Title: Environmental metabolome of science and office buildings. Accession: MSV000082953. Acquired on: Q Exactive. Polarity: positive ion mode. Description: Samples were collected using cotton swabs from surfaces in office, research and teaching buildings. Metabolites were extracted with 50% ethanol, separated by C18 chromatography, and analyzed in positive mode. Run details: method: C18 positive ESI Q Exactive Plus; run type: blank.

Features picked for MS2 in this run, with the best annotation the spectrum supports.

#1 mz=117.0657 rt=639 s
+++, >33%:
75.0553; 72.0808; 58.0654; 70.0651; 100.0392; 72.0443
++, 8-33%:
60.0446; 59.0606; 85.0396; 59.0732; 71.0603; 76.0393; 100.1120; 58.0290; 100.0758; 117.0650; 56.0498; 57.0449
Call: C4H9N2O2+; most likely C4H8N2O2 as [M+H]+. No structure assigned. Estimated probability 0.92.
Peak formulas, by exact mass: 56.0498: C3H6N+ loss of CH3NO2; 57.0449: C2H5N2+ loss of C2H4O2; 58.0290: C2H4NO+ loss of C2H5NO; 58.0654: C3H8N+ loss of CHNO2; 59.0606: C2H7N2+ loss of C2H2O2; 60.0446: C2H6NO+ loss of C2H3NO; 71.0603: C3H7N2+ loss of CH2O2; 72.0443: C3H6NO+ loss of CH3NO; 75.0553: C2H7N2O+ loss of C2H2O; 76.0393: C2H6NO2+ loss of C2H3N; 85.0396: C3H5N2O+ loss of CH4O; 100.0392: C4H6NO2+ loss of NH3; 117.0650: precursor
Candidates for C4H8N2O2 [M+H]+, with the chance of each: CC(=O)NNC(C)=O 0.11; N-Acetylglycinamide, CC(=O)NCC(N)=O 0.04; something else 0.85

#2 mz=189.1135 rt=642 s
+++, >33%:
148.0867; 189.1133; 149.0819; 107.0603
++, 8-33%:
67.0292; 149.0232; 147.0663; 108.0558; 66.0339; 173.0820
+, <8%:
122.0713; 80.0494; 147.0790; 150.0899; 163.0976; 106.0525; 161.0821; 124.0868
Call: The ion is C10H13N4+. Estimated probability 0.97.
Peak formulas, by exact mass: 66.0339: C4H4N+ loss of C6H9N3; 67.0292: C3H3N2+ loss of C7H10N2; 80.0494: C5H6N+ loss of C5H7N3; 107.0603: C6H7N2+ loss of C4H6N2; 108.0558: C5H6N3+ loss of C5H7N; 122.0713: C6H8N3+ loss of C4H5N; 124.0868: C6H10N3+ loss of C4H3N; 147.0663: C7H7N4+ loss of C3H6; 148.0867: C8H10N3+ loss of C2H3N; 149.0819: C7H9N4+ loss of C3H4; 161.0821: C8H9N4+ loss of C2H4; 163.0976: C8H11N4+ loss of C2H2; 173.0820: C9H9N4+ loss of CH4; 189.1133: precursor

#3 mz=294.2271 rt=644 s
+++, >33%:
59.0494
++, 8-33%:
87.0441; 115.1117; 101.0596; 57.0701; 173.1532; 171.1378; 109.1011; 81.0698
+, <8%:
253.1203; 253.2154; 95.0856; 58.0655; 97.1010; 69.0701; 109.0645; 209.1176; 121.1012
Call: C14H32NO5+; most likely C14H28O5 as [M+NH4]+. No structure assigned. Estimated probability 0.93.
Peak formulas, by exact mass: 57.0701: C4H9+; 59.0494: C3H7O+; 69.0701: C5H9+; 81.0698: C6H9+; 87.0441: C4H7O2+; 95.0856: C7H11+ loss of C7H21NO5; 97.1010: C7H13+ loss of C7H19NO5; 101.0596: C5H9O2+ loss of C9H23NO3; 109.1011: C8H13+ loss of C6H19NO5; 115.1117: C7H15O+ loss of C7H17NO4; 173.1532: C10H21O2+ loss of C4H11NO3

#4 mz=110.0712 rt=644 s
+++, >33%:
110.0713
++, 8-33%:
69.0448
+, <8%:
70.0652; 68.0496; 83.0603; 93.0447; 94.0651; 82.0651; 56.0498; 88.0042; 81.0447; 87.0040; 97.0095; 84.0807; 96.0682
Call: The ion is C5H8N3+. Estimated probability 1.00.
Peak formulas, by exact mass: 56.0498: C3H6N+ loss of C2H2N2; 68.0496: C4H6N+ loss of CH2N2; 69.0448: C3H5N2+ loss of C2H3N; 70.0652: C4H8N+ loss of CN2; 81.0447: C4H5N2+ loss of CH3N; 83.0603: C4H7N2+ loss of HCN; 93.0447: C5H5N2+ loss of NH3; 110.0713: precursor

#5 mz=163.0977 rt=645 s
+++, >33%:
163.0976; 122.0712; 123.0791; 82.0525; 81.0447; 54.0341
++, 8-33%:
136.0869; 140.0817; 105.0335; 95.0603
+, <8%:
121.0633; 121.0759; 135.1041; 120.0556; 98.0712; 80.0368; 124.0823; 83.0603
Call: The ion is C8H11N4+. Estimated probability 1.00.
Peak formulas, by exact mass: 54.0341: C3H4N+ loss of C5H7N3; 81.0447: C4H5N2+ loss of C4H6N2; 95.0603: C5H7N2+ loss of C3H4N2; 121.0759: C7H9N2+ loss of CH2N2; 122.0712: C6H8N3+ loss of C2H3N; 123.0791: C6H9N3+•; 136.0869: C7H10N3+ loss of HCN; 163.0976: precursor

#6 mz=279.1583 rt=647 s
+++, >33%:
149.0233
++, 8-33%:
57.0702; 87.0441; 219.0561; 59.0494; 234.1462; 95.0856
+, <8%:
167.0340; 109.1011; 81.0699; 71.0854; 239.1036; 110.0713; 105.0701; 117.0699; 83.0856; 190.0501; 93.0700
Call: C16H23O4+; most likely C16H22O4 as [M+H]+. No structure assigned. Estimated probability 1.00.
Peak formulas, by exact mass: 57.0702: C4H9+; 59.0494: C3H7O+; 81.0699: C6H9+ loss of C10H14O4; 87.0441: C4H7O2+ loss of C12H16O2; 95.0856: C7H11+ loss of C9H12O4; 109.1011: C8H13+ loss of C8H10O4; 149.0233: C8H5O3+ loss of C8H18O; 167.0340: C8H7O4+ loss of C8H16
Candidates for C16H22O4 [M+H]+, with the chance of each: Dibutyl phthalate, CCCCOC(=O)c1ccccc1C(=O)OCCCC 0.16; 2-[2-(2-acetyloxypropan-2-yl)phenyl]propan-2-yl acetate, CC(=O)OC(C)(C)c1ccccc1C(C)(C)OC(C)=O 0.06; Diisobutyl phthalate, CC(C)COC(=O)c1ccccc1C(=O)OCC(C)C 0.04; (6-acetyloxy-6-phenylhexyl) acetate, CC(=O)OCCCCCC(OC(C)=O)c1ccccc1 0.04; 2-[4-(2-acetyloxypropan-2-yl)phenyl]propan-2-yl acetate, CC(=O)OC(C)(C)c1ccc(C(C)(C)OC(C)=O)cc1 0.03; something else 0.67

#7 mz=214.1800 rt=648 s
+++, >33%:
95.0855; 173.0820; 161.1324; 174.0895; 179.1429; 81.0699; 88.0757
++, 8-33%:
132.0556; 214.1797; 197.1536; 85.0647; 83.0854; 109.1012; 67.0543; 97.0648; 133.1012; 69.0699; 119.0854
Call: The ion is C12H24NO2+. Estimated probability 0.99.
Peak formulas, by exact mass: 67.0543: C5H7+ loss of C7H17NO2; 69.0699: C5H9+ loss of C7H15NO2; 81.0699: C6H9+ loss of C6H15NO2; 83.0854: C6H11+ loss of C6H13NO2; 85.0647: C5H9O+ loss of C7H15NO; 95.0855: C7H11+ loss of C5H13NO2; 97.0648: C6H9O+ loss of C6H15NO; 109.1012: C8H13+ loss of C4H11NO2; 119.0854: C9H11+ loss of C3H13NO2; 133.1012: C10H13+ loss of C2H11NO2; 161.1324: C12H17+ loss of 2 H2O + NH3; 179.1429: C12H19O+ loss of H2O + NH3; 197.1536: C12H21O2+ loss of NH3; 214.1797: precursor

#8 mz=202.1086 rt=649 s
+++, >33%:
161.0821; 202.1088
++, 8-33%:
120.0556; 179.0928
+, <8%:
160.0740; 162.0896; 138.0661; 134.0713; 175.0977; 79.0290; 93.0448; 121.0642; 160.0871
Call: The ion is C10H12N5+. Estimated probability 0.99.
Peak formulas, by exact mass: 120.0556: C6H6N3+ loss of C4H6N2; 161.0821: C8H9N4+ loss of C2H3N; 202.1088: precursor

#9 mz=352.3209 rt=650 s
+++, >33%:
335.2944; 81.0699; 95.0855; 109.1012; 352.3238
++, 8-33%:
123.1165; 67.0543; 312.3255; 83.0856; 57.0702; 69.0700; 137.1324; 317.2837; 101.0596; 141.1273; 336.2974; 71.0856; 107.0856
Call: The ion is C22H42NO2+. Estimated probability 1.00.
Peak formulas, by exact mass: 57.0702: C4H9+; 67.0543: C5H7+; 69.0700: C5H9+; 71.0856: C5H11+; 81.0699: C6H9+; 83.0856: C6H11+; 95.0855: C7H11+; 101.0596: C5H9O2+; 107.0856: C8H11+; 109.1012: C8H13+; 123.1165: C9H15+; 137.1324: C10H17+; 141.1273: C9H17O+; 317.2837: C22H37O+ loss of H2O + NH3; 335.2944: C22H39O2+ loss of NH3; 352.3238: precursor

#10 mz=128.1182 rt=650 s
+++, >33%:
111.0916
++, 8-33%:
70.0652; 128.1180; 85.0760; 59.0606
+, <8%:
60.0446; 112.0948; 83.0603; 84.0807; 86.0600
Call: The ion is C6H14N3+. Estimated probability 1.00.
Peak formulas, by exact mass: 59.0606: C2H7N2+ loss of C4H7N; 70.0652: C4H8N+ loss of C2H6N2; 83.0603: C4H7N2+ loss of C2H7N; 85.0760: C4H9N2+ loss of C2H5N; 111.0916: C6H11N2+ loss of NH3; 128.1180: precursor
Candidates for C6H13N3 [M+H]+, with the chance of each: 2-(2-methyl-4,5-dihydroimidazol-1-yl)ethanamine, CC1=NCCN1CCN 0.10; something else 0.90

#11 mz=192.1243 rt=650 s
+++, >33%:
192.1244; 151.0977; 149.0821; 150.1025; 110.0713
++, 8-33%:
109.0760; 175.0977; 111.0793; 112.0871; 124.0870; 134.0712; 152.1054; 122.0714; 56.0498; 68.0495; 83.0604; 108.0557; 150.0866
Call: The ion is C9H14N5+. Estimated probability 0.96.
Peak formulas, by exact mass: 56.0498: C3H6N+ loss of C6H8N4; 68.0495: C4H6N+ loss of C5H8N4; 83.0604: C4H7N2+ loss of C5H7N3; 108.0557: C5H6N3+ loss of C4H8N2; 109.0760: C6H9N2+ loss of C3H5N3; 110.0713: C5H8N3+ loss of C4H6N2; 112.0871: C5H10N3+ loss of C4H4N2; 122.0714: C6H8N3+ loss of C3H6N2; 124.0870: C6H10N3+ loss of C3H4N2; 134.0712: C7H8N3+ loss of C2H6N2; 149.0821: C7H9N4+ loss of C2H5N; 150.1025: C8H12N3+ loss of CH2N2; 151.0977: C7H11N4+ loss of C2H3N; 152.1054: C7H12N4+•; 175.0977: C9H11N4+ loss of NH3; 192.1244: precursor

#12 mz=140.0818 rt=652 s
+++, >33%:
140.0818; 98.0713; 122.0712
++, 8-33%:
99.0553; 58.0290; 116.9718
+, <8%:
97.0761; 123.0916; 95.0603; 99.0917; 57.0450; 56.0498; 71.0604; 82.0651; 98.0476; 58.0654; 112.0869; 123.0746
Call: The ion is C6H10N3O+. Estimated probability 0.99.
Peak formulas, by exact mass: 58.0290: C2H4NO+ loss of C4H6N2; 95.0603: C5H7N2+ loss of CH3NO; 97.0761: C5H9N2+ loss of HNCO; 98.0713: C4H8N3+ loss of C2H2O; 99.0553: C4H7N2O+ loss of C2H3N; 122.0712: C6H8N3+ loss of H2O; 140.0818: precursor

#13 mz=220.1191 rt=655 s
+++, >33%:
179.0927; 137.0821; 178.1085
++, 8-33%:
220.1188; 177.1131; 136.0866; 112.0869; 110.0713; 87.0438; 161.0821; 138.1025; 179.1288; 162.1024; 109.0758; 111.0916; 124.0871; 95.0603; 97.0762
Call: Ion formula probably C10H14N5O+. Estimated probability 0.69.
Peak formulas, by exact mass: 95.0603: C5H7N2+ loss of C5H7N3O; 97.0762: C5H9N2+ loss of C5H5N3O; 109.0758: C6H9N2+ loss of C4H5N3O; 110.0713: C5H8N3+ loss of C5H6N2O; 111.0916: C6H11N2+ loss of C4H3N3O; 112.0869: C5H10N3+ loss of C5H4N2O; 124.0871: C6H10N3+ loss of C4H4N2O; 136.0866: C7H10N3+ loss of C3H4N2O; 137.0821: C6H9N4+ loss of C4H5NO; 138.1025: C7H12N3+ loss of C3H2N2O; 161.0821: C8H9N4+ loss of C2H5NO; 162.1024: C9H12N3+ loss of CH2N2O; 178.1085: C8H12N5+ loss of C2H2O; 179.0927: C8H11N4O+ loss of C2H3N; 220.1188: precursor

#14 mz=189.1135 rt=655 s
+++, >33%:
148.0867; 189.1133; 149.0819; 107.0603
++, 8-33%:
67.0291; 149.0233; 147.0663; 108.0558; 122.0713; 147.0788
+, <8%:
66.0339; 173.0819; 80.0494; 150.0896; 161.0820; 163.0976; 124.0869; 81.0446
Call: The ion is C10H13N4+. Estimated probability 0.97.
Peak formulas, by exact mass: 66.0339: C4H4N+ loss of C6H9N3; 67.0291: C3H3N2+ loss of C7H10N2; 80.0494: C5H6N+ loss of C5H7N3; 81.0446: C4H5N2+ loss of C6H8N2; 107.0603: C6H7N2+ loss of C4H6N2; 108.0558: C5H6N3+ loss of C5H7N; 122.0713: C6H8N3+ loss of C4H5N; 124.0869: C6H10N3+ loss of C4H3N; 147.0663: C7H7N4+ loss of C3H6; 148.0867: C8H10N3+ loss of C2H3N; 149.0819: C7H9N4+ loss of C3H4; 161.0820: C8H9N4+ loss of C2H4; 163.0976: C8H11N4+ loss of C2H2; 173.0819: C9H9N4+ loss of CH4; 189.1133: precursor

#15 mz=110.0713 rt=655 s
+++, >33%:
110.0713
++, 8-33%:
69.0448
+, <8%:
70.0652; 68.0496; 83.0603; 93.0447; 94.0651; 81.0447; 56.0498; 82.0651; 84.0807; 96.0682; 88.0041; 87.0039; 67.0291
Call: The ion is C5H8N3+. Estimated probability 1.00.
Peak formulas, by exact mass: 56.0498: C3H6N+ loss of C2H2N2; 68.0496: C4H6N+ loss of CH2N2; 69.0448: C3H5N2+ loss of C2H3N; 70.0652: C4H8N+ loss of CN2; 81.0447: C4H5N2+ loss of CH3N; 83.0603: C4H7N2+ loss of HCN; 93.0447: C5H5N2+ loss of NH3; 110.0713: precursor

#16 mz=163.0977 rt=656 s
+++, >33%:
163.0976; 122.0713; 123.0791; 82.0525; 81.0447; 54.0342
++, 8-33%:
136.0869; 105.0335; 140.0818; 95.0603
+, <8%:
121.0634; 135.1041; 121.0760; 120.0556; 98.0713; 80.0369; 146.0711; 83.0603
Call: The ion is C8H11N4+. Estimated probability 1.00.
Peak formulas, by exact mass: 54.0342: C3H4N+ loss of C5H7N3; 81.0447: C4H5N2+ loss of C4H6N2; 95.0603: C5H7N2+ loss of C3H4N2; 120.0556: C6H6N3+ loss of C2H5N; 121.0760: C7H9N2+ loss of CH2N2; 122.0713: C6H8N3+ loss of C2H3N; 123.0791: C6H9N3+•; 136.0869: C7H10N3+ loss of HCN; 163.0976: precursor

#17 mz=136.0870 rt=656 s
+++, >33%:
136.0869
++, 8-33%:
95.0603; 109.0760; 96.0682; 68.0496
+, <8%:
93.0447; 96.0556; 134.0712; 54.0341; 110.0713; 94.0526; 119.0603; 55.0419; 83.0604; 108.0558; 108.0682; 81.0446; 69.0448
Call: The ion is C7H10N3+. Estimated probability 1.00.
Peak formulas, by exact mass: 54.0341: C3H4N+ loss of C4H6N2; 68.0496: C4H6N+ loss of C3H4N2; 69.0448: C3H5N2+ loss of C4H5N; 81.0446: C4H5N2+ loss of C3H5N; 83.0604: C4H7N2+ loss of C3H3N; 93.0447: C5H5N2+ loss of C2H5N; 94.0526: C5H6N2+•; 95.0603: C5H7N2+ loss of C2H3N; 96.0556: C4H6N3+ loss of C3H4; 108.0558: C5H6N3+ loss of C2H4; 109.0760: C6H9N2+ loss of HCN; 110.0713: C5H8N3+ loss of C2H2; 119.0603: C7H7N2+ loss of NH3; 136.0869: precursor

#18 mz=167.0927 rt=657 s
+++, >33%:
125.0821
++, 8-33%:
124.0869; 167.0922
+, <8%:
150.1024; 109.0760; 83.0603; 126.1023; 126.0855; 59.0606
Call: C7H11N4O+; most likely C7H10N4O as [M+H]+. No structure assigned. Class: Organonitrogen compounds. Estimated probability 0.95.
Peak formulas, by exact mass: 109.0760: C6H9N2+ loss of CH2N2O; 124.0869: C6H10N3+ loss of HNCO; 125.0821: C5H9N4+ loss of C2H2O; 167.0922: precursor
Candidates for C7H10N4O [M+H]+, with the chance of each: CC(=O)Nc1nc(C)nc(C)n1 (in silico) 0.06; CC(=O)Nc1nnc(C)c(C)n1 (in silico) 0.05; N-[6-(methylamino)pyrimidin-4-yl]acetamide, CNc1cc(NC(C)=O)ncn1 0.04; something else 0.85

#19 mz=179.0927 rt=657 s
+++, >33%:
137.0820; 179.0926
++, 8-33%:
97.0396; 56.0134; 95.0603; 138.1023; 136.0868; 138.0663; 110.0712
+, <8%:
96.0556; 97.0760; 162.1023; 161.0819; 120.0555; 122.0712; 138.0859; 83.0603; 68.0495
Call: The ion is C8H11N4O+. Estimated probability 0.97.
Peak formulas, by exact mass: 56.0134: C2H2NO+ loss of C6H9N3; 95.0603: C5H7N2+ loss of C3H4N2O; 96.0556: C4H6N3+ loss of C4H5NO; 97.0396: C4H5N2O+ loss of C4H6N2; 97.0760: C5H9N2+ loss of C3H2N2O; 110.0712: C5H8N3+ loss of C3H3NO; 120.0555: C6H6N3+ loss of C2H5NO; 136.0868: C7H10N3+ loss of HNCO; 137.0820: C6H9N4+ loss of C2H2O; 138.0663: C6H8N3O+ loss of C2H3N; 161.0819: C8H9N4+ loss of H2O; 179.0926: precursor

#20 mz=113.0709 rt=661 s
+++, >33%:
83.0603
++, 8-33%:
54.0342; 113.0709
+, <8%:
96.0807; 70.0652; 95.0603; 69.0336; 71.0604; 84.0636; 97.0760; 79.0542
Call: The ion is C5H9N2O+. Estimated probability 1.00.
Peak formulas, by exact mass: 54.0342: C3H4N+ loss of C2H5NO; 70.0652: C4H8N+ loss of HNCO; 83.0603: C4H7N2+ loss of CH2O; 95.0603: C5H7N2+ loss of H2O; 113.0709: precursor

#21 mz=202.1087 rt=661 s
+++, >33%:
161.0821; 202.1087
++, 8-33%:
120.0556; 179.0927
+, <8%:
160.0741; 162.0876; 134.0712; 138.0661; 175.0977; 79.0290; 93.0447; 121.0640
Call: The ion is C10H12N5+. Estimated probability 0.99.
Peak formulas, by exact mass: 120.0556: C6H6N3+ loss of C4H6N2; 134.0712: C7H8N3+ loss of C3H4N2; 161.0821: C8H9N4+ loss of C2H3N; 202.1087: precursor

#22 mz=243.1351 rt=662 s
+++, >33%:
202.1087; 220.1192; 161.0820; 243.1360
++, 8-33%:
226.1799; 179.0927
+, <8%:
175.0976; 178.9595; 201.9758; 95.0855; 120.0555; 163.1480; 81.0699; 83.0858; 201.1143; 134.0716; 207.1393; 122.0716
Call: The ion is C12H15N6+. Another ion of the same compound would help confirm this. Estimated probability 0.97.
Peak formulas, by exact mass: 81.0699: C6H9+ loss of C6H6N6; 83.0858: C6H11+ loss of C6H4N6; 95.0855: C7H11+ loss of C5H4N6; 120.0555: C6H6N3+ loss of C6H9N3; 122.0716: C6H8N3+ loss of C6H7N3; 134.0716: C7H8N3+ loss of C5H7N3; 161.0820: C8H9N4+ loss of C4H6N2; 175.0976: C9H11N4+ loss of C3H4N2; 201.1143: C11H13N4+ loss of CH2N2; 202.1087: C10H12N5+ loss of C2H3N; 243.1360: precursor

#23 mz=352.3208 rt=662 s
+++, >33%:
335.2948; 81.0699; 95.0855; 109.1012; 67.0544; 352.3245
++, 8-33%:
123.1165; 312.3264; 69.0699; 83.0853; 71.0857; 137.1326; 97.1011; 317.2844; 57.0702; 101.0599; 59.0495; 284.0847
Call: The ion is C22H42NO2+. Estimated probability 1.00.
Peak formulas, by exact mass: 57.0702: C4H9+; 59.0495: C3H7O+; 67.0544: C5H7+; 69.0699: C5H9+; 71.0857: C5H11+; 81.0699: C6H9+; 83.0853: C6H11+; 95.0855: C7H11+; 97.1011: C7H13+; 101.0599: C5H9O2+; 109.1012: C8H13+; 123.1165: C9H15+; 137.1326: C10H17+; 317.2844: C22H37O+ loss of H2O + NH3; 335.2948: C22H39O2+ loss of NH3; 352.3245: precursor

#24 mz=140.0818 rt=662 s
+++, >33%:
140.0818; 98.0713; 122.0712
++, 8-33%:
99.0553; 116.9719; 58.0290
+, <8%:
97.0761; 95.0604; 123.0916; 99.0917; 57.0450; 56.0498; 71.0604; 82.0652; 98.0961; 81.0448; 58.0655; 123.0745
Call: C6H10N3O+; most likely C6H9N3O as [M+H]+. No structure assigned. Estimated probability 0.86.
Peak formulas, by exact mass: 56.0498: C3H6N+ loss of C3H4N2O; 57.0450: C2H5N2+ loss of C4H5NO; 58.0290: C2H4NO+ loss of C4H6N2; 95.0604: C5H7N2+ loss of CH3NO; 97.0761: C5H9N2+ loss of HNCO; 98.0713: C4H8N3+ loss of C2H2O; 99.0553: C4H7N2O+ loss of C2H3N; 122.0712: C6H8N3+ loss of H2O; 140.0818: precursor

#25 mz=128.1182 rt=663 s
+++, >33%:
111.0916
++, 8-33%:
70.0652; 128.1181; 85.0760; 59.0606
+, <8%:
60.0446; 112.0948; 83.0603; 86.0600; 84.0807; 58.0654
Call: The ion is C6H14N3+. Estimated probability 1.00.
Peak formulas, by exact mass: 59.0606: C2H7N2+ loss of C4H7N; 70.0652: C4H8N+ loss of C2H6N2; 83.0603: C4H7N2+ loss of C2H7N; 85.0760: C4H9N2+ loss of C2H5N; 111.0916: C6H11N2+ loss of NH3; 128.1181: precursor
Candidates for C6H13N3 [M+H]+, with the chance of each: 2-(2-methyl-4,5-dihydroimidazol-1-yl)ethanamine, CC1=NCCN1CCN 0.10; something else 0.90

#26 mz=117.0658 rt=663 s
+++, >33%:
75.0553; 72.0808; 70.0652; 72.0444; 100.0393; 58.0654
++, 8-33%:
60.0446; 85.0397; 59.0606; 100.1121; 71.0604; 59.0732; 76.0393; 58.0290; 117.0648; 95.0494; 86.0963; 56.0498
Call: C4H9N2O2+; most likely C4H8N2O2 as [M+H]+. No structure assigned. Estimated probability 0.97.
Peak formulas, by exact mass: 56.0498: C3H6N+ loss of CH3NO2; 58.0290: C2H4NO+ loss of C2H5NO; 58.0654: C3H8N+ loss of CHNO2; 59.0606: C2H7N2+ loss of C2H2O2; 60.0446: C2H6NO+ loss of C2H3NO; 71.0604: C3H7N2+ loss of CH2O2; 72.0444: C3H6NO+ loss of CH3NO; 75.0553: C2H7N2O+ loss of C2H2O; 76.0393: C2H6NO2+ loss of C2H3N; 85.0397: C3H5N2O+ loss of CH4O; 100.0393: C4H6NO2+ loss of NH3; 117.0648: precursor

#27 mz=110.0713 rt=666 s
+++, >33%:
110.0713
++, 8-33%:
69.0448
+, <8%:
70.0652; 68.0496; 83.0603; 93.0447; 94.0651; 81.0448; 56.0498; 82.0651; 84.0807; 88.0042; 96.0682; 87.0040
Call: The ion is C5H8N3+. Estimated probability 1.00.
Peak formulas, by exact mass: 56.0498: C3H6N+ loss of C2H2N2; 68.0496: C4H6N+ loss of CH2N2; 69.0448: C3H5N2+ loss of C2H3N; 70.0652: C4H8N+ loss of CN2; 81.0448: C4H5N2+ loss of CH3N; 83.0603: C4H7N2+ loss of HCN; 93.0447: C5H5N2+ loss of NH3; 110.0713: precursor

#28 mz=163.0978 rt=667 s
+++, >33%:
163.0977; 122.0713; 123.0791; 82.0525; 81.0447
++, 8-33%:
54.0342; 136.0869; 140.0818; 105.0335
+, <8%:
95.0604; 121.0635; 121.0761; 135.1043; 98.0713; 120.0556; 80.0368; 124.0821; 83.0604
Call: The ion is C8H11N4+. Estimated probability 1.00.
Peak formulas, by exact mass: 54.0342: C3H4N+ loss of C5H7N3; 81.0447: C4H5N2+ loss of C4H6N2; 95.0604: C5H7N2+ loss of C3H4N2; 121.0761: C7H9N2+ loss of CH2N2; 122.0713: C6H8N3+ loss of C2H3N; 123.0791: C6H9N3+•; 136.0869: C7H10N3+ loss of HCN; 163.0977: precursor

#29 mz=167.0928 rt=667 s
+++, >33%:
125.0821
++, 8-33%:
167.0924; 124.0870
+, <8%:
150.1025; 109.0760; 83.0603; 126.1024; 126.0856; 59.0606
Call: C7H11N4O+; most likely C7H10N4O as [M+H]+. No structure assigned. Class: Organonitrogen compounds. Estimated probability 0.95.
Peak formulas, by exact mass: 109.0760: C6H9N2+ loss of CH2N2O; 124.0870: C6H10N3+ loss of HNCO; 125.0821: C5H9N4+ loss of C2H2O; 167.0924: precursor
Candidates for C7H10N4O [M+H]+, with the chance of each: CC(=O)Nc1nc(C)nc(C)n1 (in silico) 0.06; CC(=O)Nc1nnc(C)c(C)n1 (in silico) 0.05; N-[6-(methylamino)pyrimidin-4-yl]acetamide, CNc1cc(NC(C)=O)ncn1 0.04; something else 0.85
